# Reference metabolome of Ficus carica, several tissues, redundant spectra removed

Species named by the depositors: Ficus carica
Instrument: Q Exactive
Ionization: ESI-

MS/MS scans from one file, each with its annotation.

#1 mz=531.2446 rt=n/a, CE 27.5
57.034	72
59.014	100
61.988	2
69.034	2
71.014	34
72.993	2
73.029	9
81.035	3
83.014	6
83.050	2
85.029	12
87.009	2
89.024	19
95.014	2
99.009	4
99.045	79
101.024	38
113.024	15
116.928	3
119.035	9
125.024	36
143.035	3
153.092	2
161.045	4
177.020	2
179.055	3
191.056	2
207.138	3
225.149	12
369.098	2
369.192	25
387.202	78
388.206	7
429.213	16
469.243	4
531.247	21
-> Composition C25H39O12-; not identified further. Class: Saccharolipids. (p = 1.00).
Peaks:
  531.247 = precursor
  429.213 = C21H33O9- (loss of C4H6O3)
  387.202 = C19H31O8- (loss of C6H8O4)
  369.192 = C19H29O7- (loss of C6H10O5)
  225.149 = C13H21O3-
  161.045 = C6H9O5-
  125.024 = C6H5O3-
  119.035 = C4H7O4-
  113.024 = C5H5O3-
  101.024 = C4H5O3-
  99.045 = C5H7O2-
  89.024 = C3H5O3-
  85.029 = C4H5O2-
  83.014 = C4H3O2-
  73.029 = C3H5O2-
  71.014 = C3H3O2-
  59.014 = C2H3O2-
  57.034 = C3H5O-

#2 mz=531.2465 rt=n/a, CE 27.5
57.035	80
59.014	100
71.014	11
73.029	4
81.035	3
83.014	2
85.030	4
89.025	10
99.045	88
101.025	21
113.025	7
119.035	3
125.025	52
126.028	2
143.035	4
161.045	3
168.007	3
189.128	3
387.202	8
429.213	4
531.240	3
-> Likely formula C25H40O12 ([M-H]-, ion C25H39O12-). Class: Saccharolipids. (p = 1.00).
Peaks:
  531.240 = precursor
  387.202 = C19H31O8- (loss of C6H8O4)
  125.025 = C6H5O3-
  113.025 = C5H5O3-
  101.025 = C4H5O3-
  99.045 = C5H7O2-
  89.025 = C3H5O3-
  85.030 = C4H5O2-
  71.014 = C3H3O2-
  59.014 = C2H3O2-
  57.035 = C3H5O-

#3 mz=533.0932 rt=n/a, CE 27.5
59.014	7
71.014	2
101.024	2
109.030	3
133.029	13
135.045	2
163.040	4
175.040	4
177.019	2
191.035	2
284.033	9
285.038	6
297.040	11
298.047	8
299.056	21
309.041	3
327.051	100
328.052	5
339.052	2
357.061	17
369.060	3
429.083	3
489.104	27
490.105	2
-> Likely formula C24H22O14 ([M-H]-, ion C24H21O14-). (p = 0.99).
Candidates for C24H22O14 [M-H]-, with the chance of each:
  0.12 O=C(O)CC(=O)OCC1OC(c2c(O)cc3oc(-c4ccc(O)c(O)c4)cc(=O)c3c2O)C(O)C(O)C1O
  0.11 O=C(O)CC(=O)OCC1OC(c2c(O)cc(O)c3c(=O)cc(-c4ccc(O)c(O)c4)oc23)C(O)C(O)C1O (in silico)
  0.03 O=C(O)CC(=O)OC1C(c2c(O)cc(O)c3c(=O)cc(-c4ccc(O)c(O)c4)oc23)OC(CO)C(O)C1O
  0.74 something else
Peaks:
  489.104 = C23H21O12- (loss of CO2)
  357.061 = C18H13O8- (loss of C6H8O6)
  327.051 = C17H11O7-
  299.056 = C16H11O6-
  297.040 = C16H9O6-
  133.029 = C8H5O2-
  59.014 = C2H3O2-

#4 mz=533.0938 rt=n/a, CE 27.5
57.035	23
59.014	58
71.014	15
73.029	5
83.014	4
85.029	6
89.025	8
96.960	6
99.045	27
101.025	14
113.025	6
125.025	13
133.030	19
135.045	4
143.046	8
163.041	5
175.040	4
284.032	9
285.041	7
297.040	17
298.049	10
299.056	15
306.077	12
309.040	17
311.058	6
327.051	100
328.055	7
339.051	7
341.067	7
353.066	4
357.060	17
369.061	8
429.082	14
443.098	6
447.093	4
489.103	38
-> Likely formula C24H22O14 ([M-H]-, ion C24H21O14-). (p = 0.96).
Candidates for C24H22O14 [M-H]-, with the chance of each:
  0.12 O=C(O)CC(=O)OCC1OC(c2c(O)cc3oc(-c4ccc(O)c(O)c4)cc(=O)c3c2O)C(O)C(O)C1O
  0.11 O=C(O)CC(=O)OCC1OC(c2c(O)cc(O)c3c(=O)cc(-c4ccc(O)c(O)c4)oc23)C(O)C(O)C1O (in silico)
  0.03 O=C(O)CC(=O)OC1C(c2c(O)cc(O)c3c(=O)cc(-c4ccc(O)c(O)c4)oc23)OC(CO)C(O)C1O
  0.74 something else
Peaks:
  489.103 = C23H21O12- (loss of CO2)
  447.093 = C21H19O11- (loss of C3H2O3)
  443.098 = C22H19O10- (loss of C2H2O4)
  429.082 = C21H17O10- (loss of C3H4O4)
  369.061 = C19H13O8- (loss of C5H8O6)
  353.066 = C19H13O7- (loss of C5H8O7)
  341.067 = C18H13O7- (loss of C6H8O7)
  327.051 = C17H11O7-
  311.058 = C17H11O6-
  309.040 = C17H9O6-
  299.056 = C16H11O6-
  298.049 = C16H10O6-•
  297.040 = C16H9O6-
  285.041 = C15H9O6-
  175.040 = C10H7O3-
  163.041 = C9H7O3-
  135.045 = C8H7O2-
  133.030 = C8H5O2-
  125.025 = C6H5O3-
  113.025 = C5H5O3-
  101.025 = C4H5O3-
  99.045 = C5H7O2-
  89.025 = C3H5O3-
  85.029 = C4H5O2-
  83.014 = C4H3O2-
  73.029 = C3H5O2-
  71.014 = C3H3O2-
  59.014 = C2H3O2-
  57.035 = C3H5O-

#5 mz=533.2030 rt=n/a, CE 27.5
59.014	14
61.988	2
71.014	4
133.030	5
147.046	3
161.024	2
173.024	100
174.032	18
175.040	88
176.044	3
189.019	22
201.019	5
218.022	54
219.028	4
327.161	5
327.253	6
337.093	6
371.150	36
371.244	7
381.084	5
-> Likely formula C27H34O11 ([M-H]-, ion C27H33O11-). (p = 0.99).
Peaks:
  381.084 = C17H17O10- (loss of C10H16O)
  371.150 = C21H23O6- (loss of C6H10O5)
  337.093 = C16H17O8- (loss of C11H16O3)
  327.161 = C20H23O4-
  218.022 = C11H6O5-•
  175.040 = C10H7O3-
  174.032 = C10H6O3-•
  133.030 = C8H5O2-
  71.014 = C3H3O2-
  59.014 = C2H3O2-

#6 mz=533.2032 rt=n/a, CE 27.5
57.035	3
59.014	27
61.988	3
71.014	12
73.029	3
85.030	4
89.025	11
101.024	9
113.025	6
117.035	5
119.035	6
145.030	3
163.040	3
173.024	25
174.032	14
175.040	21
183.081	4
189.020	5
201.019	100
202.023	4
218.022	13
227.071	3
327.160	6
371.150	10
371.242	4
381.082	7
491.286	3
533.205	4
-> Likely formula C27H34O11 ([M-H]-, ion C27H33O11-). (p = 0.98).
Peaks:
  533.205 = precursor
  381.082 = C17H17O10- (loss of C10H16O)
  371.150 = C21H23O6- (loss of C6H10O5)
  327.160 = C20H23O4-
  218.022 = C11H6O5-•
  183.081 = C13H11O-
  175.040 = C10H7O3-
  174.032 = C10H6O3-•
  119.035 = C4H7O4-
  117.035 = C8H5O-
  113.025 = C5H5O3-
  101.024 = C4H5O3-
  89.025 = C3H5O3-
  71.014 = C3H3O2-
  59.014 = C2H3O2-

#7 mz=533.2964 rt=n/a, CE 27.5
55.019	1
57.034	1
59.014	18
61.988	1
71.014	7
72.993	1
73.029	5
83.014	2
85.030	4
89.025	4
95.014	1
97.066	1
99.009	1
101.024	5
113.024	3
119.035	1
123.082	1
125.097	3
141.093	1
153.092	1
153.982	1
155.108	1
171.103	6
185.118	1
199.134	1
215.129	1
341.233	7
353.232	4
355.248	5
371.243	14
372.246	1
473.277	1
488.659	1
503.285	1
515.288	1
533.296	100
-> Likely formula C26H46O11 ([M-H]-, ion C26H45O11-). (p = 0.98).
Peaks:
  533.296 = precursor
  515.288 = C26H43O10- (loss of H2O)
  503.285 = C25H43O10- (loss of CH2O)
  341.233 = C19H33O5- (loss of C7H12O6)
  215.129 = C11H19O4-
  185.118 = C10H17O3-
  171.103 = C9H15O3-
  155.108 = C9H15O2-
  125.097 = C8H13O-
  123.082 = C8H11O-
  119.035 = C4H7O4-
  113.024 = C5H5O3-
  101.024 = C4H5O3-
  95.014 = C5H3O2-
  89.025 = C3H5O3-
  85.030 = C4H5O2-
  83.014 = C4H3O2-
  73.029 = C3H5O2-
  72.993 = C2HO3-
  71.014 = C3H3O2-
  59.014 = C2H3O2-
  57.034 = C3H5O-
  55.019 = C3H3O-

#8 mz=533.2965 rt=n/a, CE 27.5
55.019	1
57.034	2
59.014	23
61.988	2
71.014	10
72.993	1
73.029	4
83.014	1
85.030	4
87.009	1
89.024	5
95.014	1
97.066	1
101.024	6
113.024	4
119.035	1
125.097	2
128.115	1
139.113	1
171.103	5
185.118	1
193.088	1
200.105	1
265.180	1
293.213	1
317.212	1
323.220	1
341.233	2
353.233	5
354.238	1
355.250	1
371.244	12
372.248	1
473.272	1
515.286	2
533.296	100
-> Likely formula C26H46O11 ([M-H]-, ion C26H45O11-). (p = 0.99).
Peaks:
  533.296 = precursor
  515.286 = C26H43O10- (loss of H2O)
  371.244 = C20H35O6- (loss of C6H10O5)
  341.233 = C19H33O5- (loss of C7H12O6)
  171.103 = C9H15O3-
  125.097 = C8H13O-
  119.035 = C4H7O4-
  113.024 = C5H5O3-
  101.024 = C4H5O3-
  89.024 = C3H5O3-
  85.030 = C4H5O2-
  83.014 = C4H3O2-
  73.029 = C3H5O2-
  72.993 = C2HO3-
  71.014 = C3H3O2-
  59.014 = C2H3O2-
  57.034 = C3H5O-

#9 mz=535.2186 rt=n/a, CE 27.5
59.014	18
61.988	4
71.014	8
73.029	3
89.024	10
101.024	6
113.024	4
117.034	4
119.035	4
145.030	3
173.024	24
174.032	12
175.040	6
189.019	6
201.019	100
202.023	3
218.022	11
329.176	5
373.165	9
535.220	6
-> Ion formula probably C27H35O11-. (p = 0.85).
Peaks:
  535.220 = precursor
  373.165 = C21H25O6- (loss of C6H10O5)
  329.176 = C20H25O4-
  218.022 = C11H6O5-•
  175.040 = C10H7O3-
  174.032 = C10H6O3-•
  119.035 = C4H7O4-
  117.034 = C8H5O-
  101.024 = C4H5O3-
  89.024 = C3H5O3-
  71.014 = C3H3O2-
  59.014 = C2H3O2-

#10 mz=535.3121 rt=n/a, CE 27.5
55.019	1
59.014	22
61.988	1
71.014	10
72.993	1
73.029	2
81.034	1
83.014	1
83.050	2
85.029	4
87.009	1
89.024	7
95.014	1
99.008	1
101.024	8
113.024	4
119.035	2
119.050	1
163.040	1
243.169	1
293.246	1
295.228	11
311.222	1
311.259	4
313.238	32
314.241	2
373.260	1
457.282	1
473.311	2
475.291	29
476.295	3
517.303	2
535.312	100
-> Composition C26H47O11-; not identified further. Class: Fatty Acyls. (p = 1.00).
Peaks:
  535.312 = precursor
  517.303 = C26H45O10- (loss of H2O)
  475.291 = C24H43O9- (loss of C2H4O2)
  313.238 = C18H33O4-
  311.259 = C19H35O3-
  295.228 = C18H31O3-
  119.035 = C4H7O4-
  113.024 = C5H5O3-
  101.024 = C4H5O3-
  89.024 = C3H5O3-
  87.009 = C3H3O3-
  85.029 = C4H5O2-
  83.050 = C5H7O-
  83.014 = C4H3O2-
  73.029 = C3H5O2-
  72.993 = C2HO3-
  71.014 = C3H3O2-
  59.014 = C2H3O2-

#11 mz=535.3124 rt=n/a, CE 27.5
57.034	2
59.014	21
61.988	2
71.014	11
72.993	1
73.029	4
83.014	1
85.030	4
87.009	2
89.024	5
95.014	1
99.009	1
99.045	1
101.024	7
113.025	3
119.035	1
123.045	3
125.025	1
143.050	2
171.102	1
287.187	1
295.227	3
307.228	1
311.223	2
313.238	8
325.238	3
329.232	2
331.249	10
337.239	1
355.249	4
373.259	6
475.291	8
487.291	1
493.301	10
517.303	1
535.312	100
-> Composition C26H47O11-; not identified further. (p = 1.00).
Peaks:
  535.312 = precursor
  517.303 = C26H45O10- (loss of H2O)
  493.301 = C24H45O10- (loss of C2H2O)
  487.291 = C25H43O9- (loss of CH4O2)
  373.259 = C20H37O6- (loss of C6H10O5)
  355.249 = C20H35O5- (loss of C6H12O6)
  337.239 = C20H33O4- (loss of C6H14O7)
  331.249 = C18H35O5-
  325.238 = C19H33O4-
  313.238 = C18H33O4-
  311.223 = C18H31O4-
  307.228 = C19H31O3-
  287.187 = C15H27O5-
  171.102 = C9H15O3-
  143.050 = C10H7O-
  125.025 = C6H5O3-
  123.045 = C7H7O2-
  119.035 = C4H7O4-
  113.025 = C5H5O3-
  101.024 = C4H5O3-
  99.045 = C5H7O2-
  99.009 = C4H3O3-
  89.024 = C3H5O3-
  87.009 = C3H3O3-
  85.030 = C4H5O2-
  83.014 = C4H3O2-
  73.029 = C3H5O2-
  72.993 = C2HO3-
  71.014 = C3H3O2-
  59.014 = C2H3O2-
  57.034 = C3H5O-

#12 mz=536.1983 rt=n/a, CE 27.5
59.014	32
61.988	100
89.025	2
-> Precursor ion composition C22H34NO14-; no structure assigned.
Peaks:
  59.014 = C2H3O2-

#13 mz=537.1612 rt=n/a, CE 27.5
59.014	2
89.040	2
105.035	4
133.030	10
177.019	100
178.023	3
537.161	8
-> Likely formula C25H30O13 ([M-H]-, ion C25H29O13-). (p = 0.97).
Peaks:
  537.161 = precursor
  177.019 = C9H5O4-
  133.030 = C8H5O2-
  105.035 = C7H5O-

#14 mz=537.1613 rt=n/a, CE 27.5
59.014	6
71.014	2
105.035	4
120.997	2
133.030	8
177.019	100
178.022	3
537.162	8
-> Likely formula C25H30O13 ([M-H]-, ion C25H29O13-). (p = 0.97).
Peaks:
  537.162 = precursor
  177.019 = C9H5O4-
  133.030 = C8H5O2-
  59.014 = C2H3O2-

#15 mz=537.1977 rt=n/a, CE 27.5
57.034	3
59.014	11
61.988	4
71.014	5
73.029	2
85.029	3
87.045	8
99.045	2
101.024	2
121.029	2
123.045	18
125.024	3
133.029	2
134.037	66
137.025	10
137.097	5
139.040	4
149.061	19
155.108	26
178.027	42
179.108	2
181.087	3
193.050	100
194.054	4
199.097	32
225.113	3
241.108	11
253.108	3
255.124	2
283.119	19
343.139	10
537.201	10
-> Likely formula C26H34O12 ([M-H]-, ion C26H33O12-). (p = 1.00).
Peaks:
  537.201 = precursor
  283.119 = C14H19O6-
  241.108 = C12H17O5-
  199.097 = C10H15O4-
  193.050 = C10H9O4-
  178.027 = C9H6O4-•
  155.108 = C9H15O2-
  149.061 = C9H9O2-
  137.097 = C9H13O-
  137.025 = C7H5O3-
  134.037 = C8H6O2-•
  123.045 = C7H7O2-
  87.045 = C4H7O2-
  71.014 = C3H3O2-
  59.014 = C2H3O2-

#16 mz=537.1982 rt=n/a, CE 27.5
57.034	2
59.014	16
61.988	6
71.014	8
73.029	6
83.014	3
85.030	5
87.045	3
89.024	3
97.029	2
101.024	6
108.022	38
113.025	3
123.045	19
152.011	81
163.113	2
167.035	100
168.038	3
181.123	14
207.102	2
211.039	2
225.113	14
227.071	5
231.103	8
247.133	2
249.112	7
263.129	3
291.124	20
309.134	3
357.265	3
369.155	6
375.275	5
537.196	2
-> Likely formula C26H34O12 ([M-H]-, ion C26H33O12-). (p = 0.99).
Peaks:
  537.196 = precursor
  369.155 = C18H25O8- (loss of C8H8O4)
  291.124 = C16H19O5-
  231.103 = C14H15O3-
  227.071 = C14H11O3-
  225.113 = C12H17O4-
  181.123 = C11H17O2-
  167.035 = C8H7O4-
  152.011 = C7H4O4-•
  123.045 = C7H7O2-
  108.022 = C6H4O2-•
  101.024 = C4H5O3-
  85.030 = C4H5O2-
  73.029 = C3H5O2-
  71.014 = C3H3O2-
  59.014 = C2H3O2-

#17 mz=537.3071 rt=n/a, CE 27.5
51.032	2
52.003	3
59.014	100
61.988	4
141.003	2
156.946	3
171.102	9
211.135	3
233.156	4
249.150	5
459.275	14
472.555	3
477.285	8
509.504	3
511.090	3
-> Composition C29H45O9-; not identified further. (p = 0.99).
Peaks:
  477.285 = C27H41O7- (loss of C2H4O2)
  249.150 = C15H21O3-
  233.156 = C15H21O2-
  171.102 = C9H15O3-
  59.014 = C2H3O2-

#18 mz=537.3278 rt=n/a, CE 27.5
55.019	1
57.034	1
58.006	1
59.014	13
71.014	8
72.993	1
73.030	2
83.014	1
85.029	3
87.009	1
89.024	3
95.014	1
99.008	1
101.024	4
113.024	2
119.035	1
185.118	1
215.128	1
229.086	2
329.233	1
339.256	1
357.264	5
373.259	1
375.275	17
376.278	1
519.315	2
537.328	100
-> Likely formula C26H50O11 ([M-H]-, ion C26H49O11-). (p = 0.99).
Peaks:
  537.328 = precursor
  375.275 = C20H39O6- (loss of C6H10O5)
  357.264 = C20H37O5- (loss of C6H12O6)
  339.256 = C20H35O4- (loss of C6H14O7)
  329.233 = C18H33O5-
  119.035 = C4H7O4-
  113.024 = C5H5O3-
  101.024 = C4H5O3-
  89.024 = C3H5O3-
  85.029 = C4H5O2-
  83.014 = C4H3O2-
  73.030 = C3H5O2-
  71.014 = C3H3O2-
  59.014 = C2H3O2-
  57.034 = C3H5O-
